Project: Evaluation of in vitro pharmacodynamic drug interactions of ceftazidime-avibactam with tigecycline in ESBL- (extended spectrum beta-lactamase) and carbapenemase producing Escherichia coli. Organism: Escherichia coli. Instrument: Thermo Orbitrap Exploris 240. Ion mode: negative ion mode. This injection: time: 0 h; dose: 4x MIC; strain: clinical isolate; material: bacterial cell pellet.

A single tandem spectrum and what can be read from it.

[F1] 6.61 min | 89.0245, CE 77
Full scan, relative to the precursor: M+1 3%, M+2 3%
strong (>30%): 43.0190 [C2H3O- (CH2O2 lost)] 89.0246 [C3H5O3- precursor]
medium (5-30%): 41.0033 [C2HO- (CH4O2 lost)]
weak (<5%): 46.9366 48.0578 73.9439

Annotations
F1 (89.0245): The ion is C3H5O3-. Estimated probability 1.00.
